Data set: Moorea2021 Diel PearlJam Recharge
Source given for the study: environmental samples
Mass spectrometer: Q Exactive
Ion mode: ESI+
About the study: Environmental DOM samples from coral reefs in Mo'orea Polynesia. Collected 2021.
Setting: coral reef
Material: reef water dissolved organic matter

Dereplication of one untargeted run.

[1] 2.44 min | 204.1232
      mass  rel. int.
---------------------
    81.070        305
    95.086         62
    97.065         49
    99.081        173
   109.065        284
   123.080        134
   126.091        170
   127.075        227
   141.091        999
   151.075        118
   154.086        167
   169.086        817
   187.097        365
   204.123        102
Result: Ion formula C9H18NO4+; adduct and structure open.
Fragment ions: m/z 204.123 C9H18NO4+ precursor; m/z 187.097 C9H15O4+; m/z 169.086 C9H13O3+; m/z 154.086 C8H12NO2+; m/z 151.075 C9H11O2+; m/z 141.091 C8H13O2+; m/z 127.075 C7H11O2+; m/z 123.080 C8H11O+; m/z 109.065 C7H9O+; m/z 99.081 C6H11O+; m/z 97.065 C6H9O+; m/z 95.086 C7H11+; m/z 81.070 C6H9+

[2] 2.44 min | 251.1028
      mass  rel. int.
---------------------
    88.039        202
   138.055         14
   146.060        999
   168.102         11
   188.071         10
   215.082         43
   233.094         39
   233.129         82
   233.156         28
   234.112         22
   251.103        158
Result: Ion C12H15N2O4+, likely [M+H]+ of C12H14N2O4; structure open.
Structure candidates for C12H14N2O4 [M+H]+, most likely first: COC(=O)C(N)CC1(O)C(=O)Nc2ccccc21 (in silico) 0.10; other 0.90
Fragment ions: m/z 251.103 C12H15N2O4+ precursor; m/z 215.082 C12H11N2O2+; m/z 146.060 C9H8NO+; m/z 88.039 C3H6NO2+

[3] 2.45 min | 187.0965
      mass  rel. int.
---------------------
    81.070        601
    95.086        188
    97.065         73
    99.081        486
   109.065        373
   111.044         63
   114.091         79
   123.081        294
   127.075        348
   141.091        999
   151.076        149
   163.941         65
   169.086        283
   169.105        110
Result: Ion formula C9H15O4+; adduct and structure open.
Fragment ions: m/z 169.086 C9H13O3+; m/z 151.076 C9H11O2+; m/z 141.091 C8H13O2+; m/z 127.075 C7H11O2+; m/z 123.081 C8H11O+; m/z 111.044 C6H7O2+; m/z 109.065 C7H9O+; m/z 99.081 C6H11O+; m/z 97.065 C6H9O+; m/z 95.086 C7H11+; m/z 81.070 C6H9+

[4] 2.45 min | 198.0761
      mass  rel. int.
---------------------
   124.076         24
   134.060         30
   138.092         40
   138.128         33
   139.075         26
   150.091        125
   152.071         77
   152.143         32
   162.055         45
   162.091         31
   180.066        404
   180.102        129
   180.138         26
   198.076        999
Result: Ion formula C9H12NO4+; adduct and structure open.
Fragment ions: m/z 198.076 C9H12NO4+ precursor; m/z 180.066 C9H10NO3+; m/z 162.055 C9H8NO2+; m/z 152.071 C8H10NO2+; m/z 139.075 C8H11O2+; m/z 134.060 C8H8NO+; m/z 124.076 C7H10NO+

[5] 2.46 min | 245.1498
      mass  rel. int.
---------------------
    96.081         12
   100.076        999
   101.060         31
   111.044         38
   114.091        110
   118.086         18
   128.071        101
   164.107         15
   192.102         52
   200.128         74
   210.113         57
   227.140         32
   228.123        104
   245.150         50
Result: Ion formula C11H21N2O4+; adduct and structure open.
Fragment ions: m/z 245.150 C11H21N2O4+ precursor; m/z 228.123 C11H18NO4+; m/z 210.113 C11H16NO3+; m/z 200.128 C10H18NO3+; m/z 192.102 C11H14NO2+; m/z 128.071 C6H10NO2+; m/z 114.091 C6H12NO+; m/z 100.076 C5H10NO+

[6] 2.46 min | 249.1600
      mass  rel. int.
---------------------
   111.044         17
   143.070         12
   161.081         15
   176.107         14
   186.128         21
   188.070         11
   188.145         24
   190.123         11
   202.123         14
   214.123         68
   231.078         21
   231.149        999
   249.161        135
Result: Ion C14H21N2O2+, likely [M+H]+ of C14H20N2O2; structure open.
Fragment ions: m/z 249.161 C14H21N2O2+ precursor; m/z 231.149 C14H19N2O+; m/z 214.123 C14H16NO+

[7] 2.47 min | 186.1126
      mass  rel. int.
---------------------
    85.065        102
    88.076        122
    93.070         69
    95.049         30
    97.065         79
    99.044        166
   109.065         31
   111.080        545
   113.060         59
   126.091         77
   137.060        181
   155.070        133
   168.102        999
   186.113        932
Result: Ion formula C9H16NO3+; adduct and structure open.
Fragment ions: m/z 186.113 C9H16NO3+ precursor; m/z 168.102 C9H14NO2+; m/z 155.070 C8H11O3+; m/z 137.060 C8H9O2+; m/z 126.091 C7H12NO+; m/z 113.060 C6H9O2+; m/z 111.080 C7H11O+; m/z 99.044 C5H7O2+; m/z 97.065 C6H9O+; m/z 93.070 C7H9+; m/z 88.076 C4H10NO+; m/z 85.065 C5H9O+

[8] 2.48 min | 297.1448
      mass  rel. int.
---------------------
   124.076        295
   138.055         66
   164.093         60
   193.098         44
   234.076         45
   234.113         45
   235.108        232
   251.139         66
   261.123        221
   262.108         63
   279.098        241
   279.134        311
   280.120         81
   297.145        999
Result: Ion formula C14H21N2O5+; adduct and structure open.
Fragment ions: m/z 297.145 C14H21N2O5+ precursor; m/z 279.134 C14H19N2O4+; m/z 262.108 C14H16NO4+; m/z 261.123 C14H17N2O3+; m/z 251.139 C13H19N2O3+; m/z 235.108 C12H15N2O3+; m/z 234.113 C13H16NO3+; m/z 234.076 C12H12NO4+; m/z 193.098 C10H13N2O2+; m/z 138.055 C7H8NO2+; m/z 124.076 C7H10NO+

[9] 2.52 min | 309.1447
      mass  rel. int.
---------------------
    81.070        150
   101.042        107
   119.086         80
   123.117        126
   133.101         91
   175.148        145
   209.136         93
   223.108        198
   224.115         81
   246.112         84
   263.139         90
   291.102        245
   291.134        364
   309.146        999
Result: Ion formula C15H21N2O5+; adduct and structure open.
Fragment ions: m/z 309.146 C15H21N2O5+ precursor; m/z 291.134 C15H19N2O4+; m/z 263.139 C14H19N2O3+; m/z 246.112 C14H16NO3+; m/z 224.115 C11H16N2O3+•; m/z 223.108 C11H15N2O3+; m/z 175.148 C13H19+; m/z 133.101 C10H13+; m/z 123.117 C9H15+; m/z 119.086 C9H11+; m/z 81.070 C6H9+

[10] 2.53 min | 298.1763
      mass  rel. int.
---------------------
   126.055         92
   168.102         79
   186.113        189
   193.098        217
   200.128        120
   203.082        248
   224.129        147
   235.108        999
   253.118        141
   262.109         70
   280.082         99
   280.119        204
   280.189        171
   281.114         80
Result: Best ion formula, uncertain: C14H24N3O4+.
Fragment ions: m/z 253.118 C12H17N2O4+; m/z 235.108 C12H15N2O3+; m/z 224.129 C12H18NO3+; m/z 203.082 C11H11N2O2+; m/z 200.128 C10H18NO3+; m/z 193.098 C10H13N2O2+; m/z 186.113 C9H16NO3+; m/z 168.102 C9H14NO2+; m/z 126.055 C6H8NO2+

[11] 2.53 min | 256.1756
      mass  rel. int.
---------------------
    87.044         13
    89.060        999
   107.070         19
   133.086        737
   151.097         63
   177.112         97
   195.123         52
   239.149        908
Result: C10H22O6, seen as [M+NH4]+; assigned to pentaethylene glycol, OCCOCCOCCOCCOCCO. Class: Organooxygen compounds.
Structure candidates for C10H22O6 [M+NH4]+, most likely first: pentaethylene glycol, OCCOCCOCCOCCOCCO 0.91; other 0.09
Fragment ions: m/z 239.149 C10H23O6+; m/z 195.123 C8H19O5+ (piece *OCCOCCOCCOCCO); m/z 177.112 C8H17O4+ (piece *CCOCCOCCOCCO); m/z 151.097 C6H15O4+ (piece *OCCOCCOCCO); m/z 133.086 C6H13O3+ (piece *CCOCCOCCO); m/z 89.060 C4H9O2+ (piece *CCOCCO)

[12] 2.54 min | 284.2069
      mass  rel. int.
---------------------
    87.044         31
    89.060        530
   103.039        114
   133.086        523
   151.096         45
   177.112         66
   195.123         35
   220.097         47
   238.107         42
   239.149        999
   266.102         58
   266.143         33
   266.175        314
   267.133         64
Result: Ion C12H30NO6+, likely [M+NH4]+ of C12H26O6; structure open. Class: Organooxygen compounds.
Structure candidates for C12H26O6 [M+NH4]+, most likely first: 3,6,9,12,15-Pentaoxaheptadecan-1-ol, CCOCCOCCOCCOCCOCCO 0.41; other 0.59
Fragment ions: m/z 239.149 C10H23O6+; m/z 151.096 C6H15O4+; m/z 133.086 C6H13O3+; m/z 103.039 C4H7O3+; m/z 89.060 C4H9O2+

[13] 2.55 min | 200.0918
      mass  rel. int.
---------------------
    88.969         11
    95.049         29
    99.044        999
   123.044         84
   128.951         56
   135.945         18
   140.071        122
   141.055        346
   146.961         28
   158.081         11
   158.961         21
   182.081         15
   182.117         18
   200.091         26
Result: Ion formula C9H14NO4+; adduct and structure open.
Fragment ions: m/z 200.091 C9H14NO4+ precursor; m/z 141.055 C7H9O3+; m/z 140.071 C7H10NO2+; m/z 123.044 C7H7O2+; m/z 99.044 C5H7O2+

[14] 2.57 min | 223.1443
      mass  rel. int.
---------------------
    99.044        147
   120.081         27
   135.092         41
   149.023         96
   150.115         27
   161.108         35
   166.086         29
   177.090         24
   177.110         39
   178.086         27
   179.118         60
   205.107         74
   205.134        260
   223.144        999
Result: Ion formula C12H19N2O2+; adduct and structure open.
Fragment ions: m/z 223.144 C12H19N2O2+ precursor; m/z 205.134 C12H17N2O+; m/z 179.118 C10H15N2O+; m/z 178.086 C10H12NO2+; m/z 166.086 C9H12NO2+; m/z 161.108 C10H13N2+; m/z 150.115 C9H14N2+•; m/z 135.092 C8H11N2+; m/z 120.081 C8H10N+; m/z 99.044 C5H7O2+

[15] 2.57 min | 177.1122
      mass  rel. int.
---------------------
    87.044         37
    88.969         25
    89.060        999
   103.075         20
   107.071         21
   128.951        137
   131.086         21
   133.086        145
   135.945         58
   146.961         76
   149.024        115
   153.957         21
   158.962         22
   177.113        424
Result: Ion formula C8H17O4+; adduct and structure open.
Fragment ions: m/z 177.113 C8H17O4+ precursor; m/z 133.086 C6H13O3+; m/z 89.060 C4H9O2+

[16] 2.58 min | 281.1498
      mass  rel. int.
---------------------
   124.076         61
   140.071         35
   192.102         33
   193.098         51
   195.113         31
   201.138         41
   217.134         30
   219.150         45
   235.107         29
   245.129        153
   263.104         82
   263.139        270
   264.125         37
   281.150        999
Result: Ion formula C14H21N2O4+; adduct and structure open.
Fragment ions: m/z 281.150 C14H21N2O4+ precursor; m/z 263.139 C14H19N2O3+; m/z 245.129 C14H17N2O2+; m/z 235.107 C12H15N2O3+; m/z 219.150 C13H19N2O+; m/z 217.134 C13H17N2O+; m/z 201.138 C13H17N2+; m/z 195.113 C10H15N2O2+; m/z 193.098 C10H13N2O2+; m/z 192.102 C11H14NO2+; m/z 140.071 C7H10NO2+; m/z 124.076 C7H10NO+

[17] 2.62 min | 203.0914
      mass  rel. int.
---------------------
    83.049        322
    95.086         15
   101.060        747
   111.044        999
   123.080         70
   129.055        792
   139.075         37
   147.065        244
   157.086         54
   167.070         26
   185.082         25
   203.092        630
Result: Ion C9H15O5+, likely [M+H]+ of C9H14O5; structure open.
Structure candidates, most likely first: 6-(2,3-dihydroxypropoxy)-6-oxohexanoic acid, O=C(O)CCCCC(=O)OCC(O)CO as [M+H-H2O]+ 0.09; 6-(oxiran-2-ylmethoxy)-6-oxohexanoic acid, O=C(O)CCCCC(=O)OCC1CO1 as [M+H]+ 0.03; O=C1CCCCC(=O)OCC(O)CO1 as [M+H]+ (in silico) 0.03; other 0.85
Fragment ions: m/z 203.092 C9H15O5+ precursor; m/z 157.086 C8H13O3+; m/z 147.065 C6H11O4+; m/z 129.055 C6H9O3+; m/z 123.080 C8H11O+; m/z 111.044 C6H7O2+; m/z 101.060 C5H9O2+; m/z 83.049 C5H7O+

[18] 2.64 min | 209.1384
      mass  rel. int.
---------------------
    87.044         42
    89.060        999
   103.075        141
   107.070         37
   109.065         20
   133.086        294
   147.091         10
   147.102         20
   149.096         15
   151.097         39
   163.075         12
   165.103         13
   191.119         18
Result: Ion C9H21O5+, likely [M+H]+ of C9H20O5; structure open. Class: Organooxygen compounds.
Structure candidates for C9H20O5 [M+H]+, most likely first: 2-[2-[2-(2-hydroxyethoxy)ethoxy]ethoxy]propan-1-ol, CC(CO)OCCOCCOCCO (in silico) 0.16; COCCOCCOCCOCCO 0.06; other 0.78
Fragment ions: m/z 133.086 C6H13O3+; m/z 103.075 C5H11O2+; m/z 89.060 C4H9O2+; m/z 87.044 C4H7O2+

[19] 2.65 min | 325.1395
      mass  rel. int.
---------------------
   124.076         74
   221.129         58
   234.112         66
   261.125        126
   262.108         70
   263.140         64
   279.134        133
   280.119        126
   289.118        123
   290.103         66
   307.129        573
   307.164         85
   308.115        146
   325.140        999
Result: Ion C15H21N2O6+, likely [M+H]+ of C15H20N2O6; structure open.
Fragment ions: m/z 325.140 C15H21N2O6+ precursor; m/z 307.129 C15H19N2O5+; m/z 290.103 C15H16NO5+; m/z 289.118 C15H17N2O4+; m/z 280.119 C14H18NO5+; m/z 279.134 C14H19N2O4+; m/z 263.140 C14H19N2O3+; m/z 262.108 C14H16NO4+; m/z 234.112 C13H16NO3+; m/z 221.129 C12H17N2O2+; m/z 124.076 C7H10NO+

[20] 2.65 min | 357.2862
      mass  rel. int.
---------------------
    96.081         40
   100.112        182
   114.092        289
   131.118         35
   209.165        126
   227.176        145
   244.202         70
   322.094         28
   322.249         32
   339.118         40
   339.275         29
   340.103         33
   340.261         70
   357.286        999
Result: Ion C18H37N4O3+, likely [M+H]+ of C18H36N4O3; structure open.
Fragment ions: m/z 357.286 C18H37N4O3+ precursor; m/z 340.261 C18H34N3O3+; m/z 339.275 C18H35N4O2+; m/z 322.249 C18H32N3O2+; m/z 244.202 C12H26N3O2+; m/z 227.176 C12H23N2O2+; m/z 209.165 C12H21N2O+; m/z 131.118 C6H15N2O+; m/z 114.092 C6H12NO+; m/z 100.112 C6H14N+; m/z 96.081 C6H10N+

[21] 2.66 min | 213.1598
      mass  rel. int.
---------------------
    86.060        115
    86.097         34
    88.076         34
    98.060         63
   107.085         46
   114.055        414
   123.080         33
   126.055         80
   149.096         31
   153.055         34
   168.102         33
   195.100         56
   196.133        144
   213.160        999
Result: Ion formula C11H21N2O2+; adduct and structure open.
Fragment ions: m/z 213.160 C11H21N2O2+ precursor; m/z 196.133 C11H18NO2+; m/z 168.102 C9H14NO2+; m/z 149.096 C10H13O+; m/z 126.055 C6H8NO2+; m/z 123.080 C8H11O+; m/z 114.055 C5H8NO2+; m/z 107.085 C8H11+; m/z 98.060 C5H8NO+; m/z 88.076 C4H10NO+; m/z 86.097 C5H12N+; m/z 86.060 C4H8NO+

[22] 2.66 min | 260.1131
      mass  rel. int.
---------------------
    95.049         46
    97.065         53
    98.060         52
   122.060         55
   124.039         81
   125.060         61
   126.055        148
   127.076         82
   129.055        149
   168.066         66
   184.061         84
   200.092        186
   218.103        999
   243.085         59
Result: Ion formula C11H18NO6+; adduct and structure open.
Fragment ions: m/z 218.103 C9H16NO5+; m/z 200.092 C9H14NO4+; m/z 184.061 C8H10NO4+; m/z 168.066 C8H10NO3+; m/z 129.055 C6H9O3+; m/z 127.076 C7H11O2+; m/z 126.055 C6H8NO2+; m/z 125.060 C7H9O2+; m/z 124.039 C6H6NO2+; m/z 122.060 C7H8NO+; m/z 98.060 C5H8NO+; m/z 97.065 C6H9O+; m/z 95.049 C6H7O+

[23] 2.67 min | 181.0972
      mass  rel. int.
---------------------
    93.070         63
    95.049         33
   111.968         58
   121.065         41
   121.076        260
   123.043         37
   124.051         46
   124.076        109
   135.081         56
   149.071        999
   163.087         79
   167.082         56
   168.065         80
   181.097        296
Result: Ion formula C9H13N2O2+; adduct and structure open.
Fragment ions: m/z 181.097 C9H13N2O2+ precursor; m/z 167.082 C8H11N2O2+; m/z 163.087 C9H11N2O+; m/z 149.071 C8H9N2O+; m/z 124.076 C7H10NO+; m/z 121.076 C7H9N2+; m/z 121.065 C8H9O+; m/z 93.070 C7H9+

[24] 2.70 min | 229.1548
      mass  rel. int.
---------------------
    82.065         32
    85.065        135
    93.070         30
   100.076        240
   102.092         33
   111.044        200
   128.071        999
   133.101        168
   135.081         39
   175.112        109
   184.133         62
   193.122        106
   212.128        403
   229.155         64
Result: Ion formula C11H21N2O3+; adduct and structure open.
Fragment ions: m/z 229.155 C11H21N2O3+ precursor; m/z 212.128 C11H18NO3+; m/z 184.133 C10H18NO2+; m/z 133.101 C10H13+; m/z 128.071 C6H10NO2+; m/z 111.044 C6H7O2+; m/z 100.076 C5H10NO+; m/z 85.065 C5H9O+

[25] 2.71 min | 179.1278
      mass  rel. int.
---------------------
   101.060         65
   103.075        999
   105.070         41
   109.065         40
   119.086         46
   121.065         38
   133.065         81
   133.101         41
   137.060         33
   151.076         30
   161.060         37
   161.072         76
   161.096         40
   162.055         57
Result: Ion C8H19O4+, likely [M+H]+ of C8H18O4; structure open.
Structure candidates for C8H18O4 [M+H]+, most likely first: 2-(2-(2-ethoxyethoxy)ethoxy)ethanol, COCCOCCOCCOC 0.13; 3-[3-(2-hydroxyethoxy)propoxy]propan-1-ol, OCCCOCCCOCCO 0.04; other 0.83
Fragment ions: m/z 103.075 C5H11O2+; m/z 101.060 C5H9O2+

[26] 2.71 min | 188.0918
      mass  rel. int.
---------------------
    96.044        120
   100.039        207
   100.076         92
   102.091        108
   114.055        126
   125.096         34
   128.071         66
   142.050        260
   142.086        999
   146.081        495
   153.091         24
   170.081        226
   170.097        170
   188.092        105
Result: Ion C8H14NO4+, likely [M+H]+ of C8H13NO4; structure open.
Fragment ions: m/z 188.092 C8H14NO4+ precursor; m/z 170.081 C8H12NO3+; m/z 146.081 C6H12NO3+; m/z 142.086 C7H12NO2+; m/z 142.050 C6H8NO3+; m/z 128.071 C6H10NO2+; m/z 114.055 C5H8NO2+; m/z 102.091 C5H12NO+; m/z 100.076 C5H10NO+; m/z 100.039 C4H6NO2+; m/z 96.044 C5H6NO+

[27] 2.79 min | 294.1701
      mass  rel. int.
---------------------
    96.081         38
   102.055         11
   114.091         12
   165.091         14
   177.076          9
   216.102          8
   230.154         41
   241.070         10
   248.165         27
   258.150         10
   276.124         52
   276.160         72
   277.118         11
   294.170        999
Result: Ion formula C16H24NO4+; adduct and structure open.
Fragment ions: m/z 294.170 C16H24NO4+ precursor; m/z 276.160 C16H22NO3+; m/z 258.150 C16H20NO2+; m/z 248.165 C15H22NO2+; m/z 230.154 C15H20NO+; m/z 216.102 C13H14NO2+; m/z 165.091 C10H13O2+; m/z 114.091 C6H12NO+; m/z 102.055 C4H8NO2+; m/z 96.081 C6H10N+

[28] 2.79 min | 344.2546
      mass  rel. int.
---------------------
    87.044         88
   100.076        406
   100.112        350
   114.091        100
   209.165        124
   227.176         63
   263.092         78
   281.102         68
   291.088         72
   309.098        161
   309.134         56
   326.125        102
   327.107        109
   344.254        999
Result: Ion C17H34N3O4+, likely [M+H]+ of C17H33N3O4; structure open.
Fragment ions: m/z 344.254 C17H34N3O4+ precursor; m/z 227.176 C12H23N2O2+; m/z 209.165 C12H21N2O+; m/z 114.091 C6H12NO+; m/z 100.112 C6H14N+; m/z 100.076 C5H10NO+; m/z 87.044 C4H7O2+

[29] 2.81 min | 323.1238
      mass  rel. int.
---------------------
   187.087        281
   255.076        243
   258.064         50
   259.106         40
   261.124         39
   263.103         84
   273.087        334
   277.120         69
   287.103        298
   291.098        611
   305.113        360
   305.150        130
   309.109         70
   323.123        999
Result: Ion C15H19N2O6+, likely [M+H]+ of C15H18N2O6; structure open.
Fragment ions: m/z 323.123 C15H19N2O6+ precursor; m/z 309.109 C14H17N2O6+; m/z 305.113 C15H17N2O5+; m/z 291.098 C14H15N2O5+; m/z 287.103 C15H15N2O4+; m/z 273.087 C14H13N2O4+; m/z 263.103 C13H15N2O4+; m/z 261.124 C14H17N2O3+; m/z 255.076 C14H11N2O3+; m/z 187.087 C11H11N2O+

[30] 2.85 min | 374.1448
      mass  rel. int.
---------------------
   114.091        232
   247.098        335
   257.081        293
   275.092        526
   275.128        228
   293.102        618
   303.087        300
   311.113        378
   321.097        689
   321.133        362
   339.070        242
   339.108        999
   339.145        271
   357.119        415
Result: Ion formula C16H24NO9+; adduct and structure open.
Fragment ions: m/z 357.119 C16H21O9+; m/z 339.108 C16H19O8+; m/z 321.097 C16H17O7+; m/z 311.113 C15H19O7+; m/z 303.087 C16H15O6+; m/z 293.102 C15H17O6+; m/z 275.092 C15H15O5+; m/z 257.081 C15H13O4+

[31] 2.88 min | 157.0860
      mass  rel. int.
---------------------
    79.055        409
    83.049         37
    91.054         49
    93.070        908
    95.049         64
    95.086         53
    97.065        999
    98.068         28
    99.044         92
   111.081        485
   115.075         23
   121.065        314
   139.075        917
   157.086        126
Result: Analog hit: Terrein | CC=CC1=CC(=O)C(O)C1O | [M+H]+ | delta +2.0157 | +H2. (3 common, 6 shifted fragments) Likely C8H12O3, observed as [M+H]+. The link is tentative.
Fragment ions: m/z 157.086 C8H13O3+ precursor; m/z 139.075 C8H11O2+; m/z 121.065 C8H9O+; m/z 111.081 C7H11O+; m/z 97.065 C6H9O+; m/z 95.086 C7H11+; m/z 95.049 C6H7O+; m/z 93.070 C7H9+; m/z 91.054 C7H7+; m/z 79.055 C6H7+

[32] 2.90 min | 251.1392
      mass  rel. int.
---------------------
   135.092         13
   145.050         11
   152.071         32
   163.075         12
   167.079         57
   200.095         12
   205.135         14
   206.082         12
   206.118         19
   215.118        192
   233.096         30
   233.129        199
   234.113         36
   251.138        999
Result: Ion C13H19N2O3+, likely [M+H]+ of C13H18N2O3; structure open.
Fragment ions: m/z 251.138 C13H19N2O3+ precursor; m/z 234.113 C13H16NO3+; m/z 233.129 C13H17N2O2+; m/z 215.118 C13H15N2O+; m/z 206.118 C12H16NO2+; m/z 206.082 C11H12NO3+; m/z 163.075 C10H11O2+; m/z 152.071 C8H10NO2+; m/z 135.092 C8H11N2+

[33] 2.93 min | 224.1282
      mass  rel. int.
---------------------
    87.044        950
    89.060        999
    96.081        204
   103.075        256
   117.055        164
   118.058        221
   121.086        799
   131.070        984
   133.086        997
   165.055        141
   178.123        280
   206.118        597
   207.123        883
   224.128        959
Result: Ion formula C12H18NO3+; adduct and structure open.
Fragment ions: m/z 224.128 C12H18NO3+ precursor; m/z 206.118 C12H16NO2+; m/z 178.123 C11H16NO+; m/z 165.055 C9H9O3+; m/z 131.070 C6H11O3+; m/z 121.086 C5H13O3+; m/z 117.055 C5H9O3+; m/z 103.075 C5H11O2+; m/z 96.081 C6H10N+; m/z 87.044 C4H7O2+
